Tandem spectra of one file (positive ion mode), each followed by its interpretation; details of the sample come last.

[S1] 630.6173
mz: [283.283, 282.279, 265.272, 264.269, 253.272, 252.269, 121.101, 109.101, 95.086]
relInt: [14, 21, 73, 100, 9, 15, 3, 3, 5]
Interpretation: Ion formula C42H80NO2+; adduct and structure open. (p = 1.00). RT = 64.2 min.
Peaks: 95.086 C7H11+ | 252.269 C17H34N+ | 264.269 C18H34N+ | 282.279 C18H36NO+

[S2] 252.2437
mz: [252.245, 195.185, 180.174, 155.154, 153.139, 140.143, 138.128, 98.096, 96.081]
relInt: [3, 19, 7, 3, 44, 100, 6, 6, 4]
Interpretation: Ion C15H30N3+, likely [M+H]+ of C15H29N3; structure open. (p = 0.98). RT = 64.6 min.
Peaks: 98.096 C6H12N+ | 138.128 C9H16N+ | 140.143 C9H18N+ | 153.139 C9H17N2+ (C6H13N lost) | 180.174 C12H22N+ (C3H8N2 lost) | 195.185 C12H23N2+ (C3H7N lost) | 252.245 C15H30N3+ precursor

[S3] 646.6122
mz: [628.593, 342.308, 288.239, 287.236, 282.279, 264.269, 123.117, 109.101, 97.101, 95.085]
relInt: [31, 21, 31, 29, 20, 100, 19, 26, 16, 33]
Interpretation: ceramide; Cer 18:1;O2/24:2; C42H79NO3; [M+H]+. Double-bond positions are not determined. RT = 62.7 min.
Peaks: 95.085 C7H11+ | 97.101 C7H13+ | 109.101 C8H13+ | 123.117 C9H15+ | 264.269 C18H34N+ | 282.279 C18H36NO+ | 287.236 C20H31O+

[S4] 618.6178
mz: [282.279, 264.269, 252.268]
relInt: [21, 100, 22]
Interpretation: Head-group and chain ions give ceramide: Cer 18:1;O2/23:0, C41H81NO3, [M+H-H2O]+. Double-bond positions are not determined. RT = 65.1 min.
Peaks: 252.268 C17H34N+ | 264.269 C18H34N+ | 282.279 C18H36NO+

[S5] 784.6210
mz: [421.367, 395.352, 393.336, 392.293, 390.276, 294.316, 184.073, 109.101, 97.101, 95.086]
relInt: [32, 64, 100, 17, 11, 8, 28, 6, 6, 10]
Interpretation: Ion formula C45H87NO7P+; adduct and structure open. Likely class: Glycerophospholipids. (p = 1.00). RT = 63.9 min.
Peaks: 95.086 C7H11+ | 97.101 C7H13+ | 109.101 C8H13+ | 184.073 C5H15NO4P+ | 294.316 C20H40N+ | 393.336 C25H45O3+ | 395.352 C25H47O3+ | 421.367 C27H49O3+

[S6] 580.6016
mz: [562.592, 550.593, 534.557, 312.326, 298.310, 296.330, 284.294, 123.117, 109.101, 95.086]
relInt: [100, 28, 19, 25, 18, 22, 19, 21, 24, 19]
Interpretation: Ion C38H78NO2+, likely [M+H]+ of C38H77NO2; structure open. (p = 0.91). RT = 64.8 min.
Peaks: 95.086 C7H11+ | 109.101 C8H13+ | 123.117 C9H15+ | 284.294 C18H38NO+ | 296.330 C20H42N+ | 298.310 C19H40NO+ | 312.326 C20H42NO+ | 534.557 C36H72NO+ (C2H6O lost) | 550.593 C37H76NO+ (CH2O lost) | 562.592 C38H76NO+ (H2O lost)

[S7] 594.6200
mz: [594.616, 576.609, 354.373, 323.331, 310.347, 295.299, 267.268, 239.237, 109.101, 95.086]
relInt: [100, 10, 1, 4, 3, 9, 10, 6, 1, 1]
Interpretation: Level 4: C39H79NO2 | [M+H]+. RT = 64.5 min.
Peaks: 95.086 C7H11+ | 109.101 C8H13+ | 239.237 C16H31O+ | 267.268 C18H35O+ | 295.299 C20H39O+ | 310.347 C21H44N+ | 323.331 C22H43O+ | 354.373 C23H48NO+ | 576.609 C39H78NO+ (H2O lost) | 594.616 C39H80NO2+ precursor

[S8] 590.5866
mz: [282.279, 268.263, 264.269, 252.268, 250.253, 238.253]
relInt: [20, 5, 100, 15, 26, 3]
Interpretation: Fragments are those of a ceramide. Mass fits Cer 18:1;O2/21:0, C39H77NO3, as [M+H-H2O]+. Double-bond positions are not determined. RT = 63.4 min.
Peaks: 250.253 C17H32N+ | 252.268 C17H34N+ | 264.269 C18H34N+ | 268.263 C17H34NO+ | 282.279 C18H36NO+

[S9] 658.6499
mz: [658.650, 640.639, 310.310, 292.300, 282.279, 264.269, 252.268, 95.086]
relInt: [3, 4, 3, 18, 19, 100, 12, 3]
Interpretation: Fragments are those of a ceramide. Mass fits Cer 18:1;O2/26:1, C44H85NO3, as [M+H-H2O]+. RT = 63.9 min.
Peaks: 252.268 C17H34N+ | 264.269 C18H34N+ | 282.279 C18H36NO+ | 292.300 C20H38N+ | 658.650 C44H84NO2+ precursor

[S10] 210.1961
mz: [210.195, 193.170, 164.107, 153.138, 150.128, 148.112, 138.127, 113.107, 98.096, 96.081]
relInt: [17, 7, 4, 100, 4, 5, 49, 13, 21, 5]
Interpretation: Ion C12H24N3+, likely [M+H]+ of C12H23N3; structure open. (p = 0.85). RT = 63.4 min.
Peaks: 96.081 C6H10N+ | 98.096 C6H12N+ | 113.107 C6H13N2+ (C6H11N lost) | 138.127 C9H16N+ (C3H8N2 lost) | 153.138 C9H17N2+ (C3H7N lost) | 193.170 C12H21N2+ (NH3 lost) | 210.195 C12H24N3+ precursor

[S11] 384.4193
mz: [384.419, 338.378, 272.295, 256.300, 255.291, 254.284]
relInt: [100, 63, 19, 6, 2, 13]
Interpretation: Ion formula C25H54NO+; adduct and structure open. (p = 0.96). RT = 64.8 min.
Peaks: 254.284 C17H36N+ | 256.300 C17H38N+ | 272.295 C17H38NO+ | 338.378 C23H48N+ (C2H6O lost) | 384.419 C25H54NO+ precursor

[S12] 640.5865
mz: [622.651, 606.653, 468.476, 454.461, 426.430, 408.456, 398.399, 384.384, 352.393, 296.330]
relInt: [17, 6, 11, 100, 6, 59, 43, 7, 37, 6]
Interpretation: Ion formula C39H78NO5+; adduct and structure open. (p = 0.99). RT = 64.2 min.
Peaks: 296.330 C20H42N+ | 352.393 C24H50N+ | 384.384 C24H50NO2+ | 398.399 C25H52NO2+ | 408.456 C28H58N+ | 426.430 C27H56NO2+ | 454.461 C29H60NO2+ | 468.476 C30H62NO2+

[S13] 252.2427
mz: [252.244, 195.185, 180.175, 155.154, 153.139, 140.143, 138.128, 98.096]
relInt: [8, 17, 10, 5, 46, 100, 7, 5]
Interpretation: Ion C15H30N3+, likely [M+H]+ of C15H29N3; structure open. (p = 0.98). RT = 63.6 min.
Peaks: 98.096 C6H12N+ | 138.128 C9H16N+ | 140.143 C9H18N+ | 153.139 C9H17N2+ (C6H13N lost) | 155.154 C9H19N2+ (C6H11N lost) | 180.175 C12H22N+ (C3H8N2 lost) | 195.185 C12H23N2+ (C3H7N lost) | 252.244 C15H30N3+ precursor

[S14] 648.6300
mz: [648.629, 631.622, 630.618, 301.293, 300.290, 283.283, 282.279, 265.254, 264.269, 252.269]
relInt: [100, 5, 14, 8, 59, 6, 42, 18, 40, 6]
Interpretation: Head-group and chain ions give ceramide: Cer 18:1;O2/24:1, C42H81NO3, [M+H]+. Double-bond positions are not determined. RT = 63.2 min.
Peaks: 252.269 C17H34N+ | 264.269 C18H34N+ | 265.254 C18H33O+ | 282.279 C18H36NO+ | 300.290 C18H38NO2+ | 630.618 C42H80NO2+ (H2O lost) | 648.629 C42H82NO3+ precursor

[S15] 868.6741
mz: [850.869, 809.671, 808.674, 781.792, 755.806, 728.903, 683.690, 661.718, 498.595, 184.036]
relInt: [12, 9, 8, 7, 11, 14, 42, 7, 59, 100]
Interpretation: No annotation. RT = 63.7 min

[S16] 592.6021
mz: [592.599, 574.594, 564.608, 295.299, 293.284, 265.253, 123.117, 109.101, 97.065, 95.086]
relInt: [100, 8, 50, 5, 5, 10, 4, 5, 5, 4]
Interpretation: Ion formula C39H78NO2+; adduct and structure open. (p = 0.98). RT = 64.4 min.
Peaks: 95.086 C7H11+ | 97.065 C6H9O+ | 109.101 C8H13+ | 123.117 C9H15+ | 265.253 C18H33O+ | 293.284 C20H37O+ | 295.299 C20H39O+ | 564.608 C38H78NO+ (CO lost) | 574.594 C39H76NO+ (H2O lost) | 592.599 C39H78NO2+ precursor

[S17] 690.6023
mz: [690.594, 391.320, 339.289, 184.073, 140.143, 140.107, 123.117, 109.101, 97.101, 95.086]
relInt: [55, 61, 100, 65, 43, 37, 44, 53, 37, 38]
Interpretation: Level 4: C43H80NO5+. RT = 63.5 min.
Peaks: 95.086 C7H11+ | 97.101 C7H13+ | 109.101 C8H13+ | 123.117 C9H15+ | 184.073 C9H12O4+• | 339.289 C21H39O3+ | 391.320 C25H43O3+

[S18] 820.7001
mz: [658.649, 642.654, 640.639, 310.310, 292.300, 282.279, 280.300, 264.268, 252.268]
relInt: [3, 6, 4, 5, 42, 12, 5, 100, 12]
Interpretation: Ion C50H94NO7+, likely [M+H-H2O]+ of C50H95NO8; structure open. (p = 0.97). RT = 63.8 min.
Peaks: 252.268 C17H34N+ | 264.268 C18H34N+ | 280.300 C19H38N+ | 282.279 C18H36NO+ | 292.300 C20H38N+ | 310.310 C20H40NO+ | 642.654 C44H84NO+

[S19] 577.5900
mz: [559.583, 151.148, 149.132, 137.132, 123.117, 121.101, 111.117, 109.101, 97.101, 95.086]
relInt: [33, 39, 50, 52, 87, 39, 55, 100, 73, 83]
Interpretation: Ion C39H77O2+, likely [M+H]+ of C39H76O2; structure open. (p = 0.80). RT = 64.6 min.
Peaks: 95.086 C7H11+ | 97.101 C7H13+ | 109.101 C8H13+ | 111.117 C8H15+ | 121.101 C9H13+ | 123.117 C9H15+ | 137.132 C10H17+ | 149.132 C11H17+ | 151.148 C11H19+ | 559.583 C39H75O+ (H2O lost)

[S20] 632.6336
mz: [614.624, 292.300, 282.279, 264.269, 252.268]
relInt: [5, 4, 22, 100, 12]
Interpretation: Cer 18:1;O2/24:0, C42H83NO3, [M+H-H2O]+; ceramide by its class-specific fragments. Double-bond positions are not determined. RT = 64.0 min.
Peaks: 252.268 C17H34N+ | 264.269 C18H34N+ | 282.279 C18H36NO+ | 614.624 C42H80NO+ (H2O lost)

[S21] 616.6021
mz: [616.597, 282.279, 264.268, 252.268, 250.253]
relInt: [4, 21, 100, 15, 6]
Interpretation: Ion formula C41H78NO2+; adduct and structure open. (p = 0.99). RT = 63.3 min.
Peaks: 250.253 C17H32N+ | 252.268 C17H34N+ | 264.268 C18H34N+ | 282.279 C18H36NO+ | 616.597 C41H78NO2+ precursor

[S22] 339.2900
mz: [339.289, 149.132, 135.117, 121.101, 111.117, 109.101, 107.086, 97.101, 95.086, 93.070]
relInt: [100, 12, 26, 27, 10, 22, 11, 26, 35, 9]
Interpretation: Ion formula C21H39O3+; adduct and structure open. (p = 1.00). RT = 63.8 min.
Peaks: 93.070 C7H9+ | 95.086 C7H11+ | 97.101 C7H13+ | 107.086 C8H11+ | 109.101 C8H13+ | 111.117 C8H15+ | 121.101 C9H13+ | 135.117 C10H15+ | 149.132 C11H17+ | 339.289 C21H39O3+ precursor

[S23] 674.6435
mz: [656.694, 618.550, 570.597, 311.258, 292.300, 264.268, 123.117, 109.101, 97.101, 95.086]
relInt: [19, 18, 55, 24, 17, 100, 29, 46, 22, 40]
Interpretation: ceramide; Cer 18:1;O2/26:2; C44H83NO3; [M+H]+. Double-bond positions are not determined. RT = 64.6 min.
Peaks: 95.086 C7H11+ | 97.101 C7H13+ | 109.101 C8H13+ | 123.117 C9H15+ | 264.268 C18H34N+ | 292.300 C20H38N+ | 311.258 C19H35O3+ | 570.597 C40H76N+

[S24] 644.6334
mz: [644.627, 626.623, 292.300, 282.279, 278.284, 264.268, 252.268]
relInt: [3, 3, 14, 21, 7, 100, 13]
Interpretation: Head-group and chain ions give ceramide: Cer 18:1;O2/25:1, C43H83NO3, [M+H-H2O]+. Double-bond positions are not determined. RT = 65.1 min.
Peaks: 252.268 C17H34N+ | 264.268 C18H34N+ | 278.284 C19H36N+ | 282.279 C18H36NO+ | 292.300 C20H38N+ | 644.627 C43H82NO2+ precursor

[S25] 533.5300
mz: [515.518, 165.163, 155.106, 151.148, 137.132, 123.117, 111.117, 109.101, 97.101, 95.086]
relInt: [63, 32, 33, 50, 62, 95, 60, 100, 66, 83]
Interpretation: Ion C36H69O2+, likely [M+H]+ of C36H68O2; structure open. (p = 0.87). RT = 62.9 min.
Peaks: 95.086 C7H11+ | 97.101 C7H13+ | 109.101 C8H13+ | 111.117 C8H15+ | 123.117 C9H15+ | 137.132 C10H17+ | 151.148 C11H19+ | 155.106 C9H15O2+ | 165.163 C12H21+ | 515.518 C36H67O+ (H2O lost)

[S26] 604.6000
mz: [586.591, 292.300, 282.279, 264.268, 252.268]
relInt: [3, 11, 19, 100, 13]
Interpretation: Head-group and chain ions give ceramide: Cer 18:1;O2/22:0, C40H79NO3, [M+H-H2O]+. RT = 64.2 min.
Peaks: 252.268 C17H34N+ | 264.268 C18H34N+ | 282.279 C18H36NO+ | 292.300 C20H38N+

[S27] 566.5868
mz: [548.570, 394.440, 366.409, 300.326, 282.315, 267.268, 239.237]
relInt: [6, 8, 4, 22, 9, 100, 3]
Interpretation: Ion C37H76NO2+, likely [M+H]+ of C37H75NO2; structure open. (p = 0.90). RT = 64.1 min.
Peaks: 267.268 C18H35O+ | 282.315 C19H40N+ | 300.326 C19H42NO+ | 366.409 C25H52N+ | 394.440 C27H56N+

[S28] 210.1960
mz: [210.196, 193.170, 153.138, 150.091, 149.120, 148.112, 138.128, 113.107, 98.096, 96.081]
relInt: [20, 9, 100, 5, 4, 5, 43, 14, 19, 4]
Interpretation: Ion C12H24N3+, likely [M+H]+ of C12H23N3; structure open. (p = 0.85). RT = 64.4 min.
Peaks: 98.096 C6H12N+ | 113.107 C6H13N2+ (C6H11N lost) | 138.128 C9H16N+ (C3H8N2 lost) | 153.138 C9H17N2+ (C3H7N lost) | 193.170 C12H21N2+ (NH3 lost) | 210.196 C12H24N3+ precursor

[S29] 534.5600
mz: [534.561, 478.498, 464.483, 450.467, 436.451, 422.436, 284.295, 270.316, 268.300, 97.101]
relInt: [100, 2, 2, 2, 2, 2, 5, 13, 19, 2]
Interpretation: Ion C36H72NO+, likely [M+H]+ of C36H71NO; structure open. (p = 1.00). RT = 64.3 min.
Ranked candidates for C36H71NO [M+H]+: N-[(Z)-octadec-9-enyl]octadecanamide, CCCCCCCCC=CCCCCCCCCNC(=O)CCCCCCCCCCCCCCCCC: 44% | not listed: 56%
Peaks: 97.101 C7H13+ | 268.300 C18H38N+ | 270.316 C18H40N+ | 284.295 C18H38NO+ | 422.436 C28H56NO+ | 436.451 C29H58NO+ (C7H14 lost) | 450.467 C30H60NO+ (C6H12 lost) | 464.483 C31H62NO+ (C5H10 lost) | 478.498 C32H64NO+ (C4H8 lost) | 534.561 C36H72NO+ precursor

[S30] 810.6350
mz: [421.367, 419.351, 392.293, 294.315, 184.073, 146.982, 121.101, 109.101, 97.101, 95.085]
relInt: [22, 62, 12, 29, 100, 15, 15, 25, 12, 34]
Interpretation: Ion C47H89NO7P+, likely [M+H]+ of C47H88NO7P; structure open. (p = 0.94). RT = 64.4 min.
Peaks: 95.085 C7H11+ | 97.101 C7H13+ | 109.101 C8H13+ | 121.101 C9H13+ | 184.073 C5H15NO4P+ | 294.315 C20H40N+ | 419.351 C27H47O3+ | 421.367 C27H49O3+

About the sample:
Species: Homo sapiens
Mass spectrometer: LTQ Orbitrap Velos
Study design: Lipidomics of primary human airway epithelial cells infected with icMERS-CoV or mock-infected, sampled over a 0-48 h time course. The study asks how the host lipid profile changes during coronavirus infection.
Treatment: mock infection
Method: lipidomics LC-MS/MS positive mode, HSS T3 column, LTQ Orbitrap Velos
Time: 36 h
Material: primary human airway epithelial cells
Study: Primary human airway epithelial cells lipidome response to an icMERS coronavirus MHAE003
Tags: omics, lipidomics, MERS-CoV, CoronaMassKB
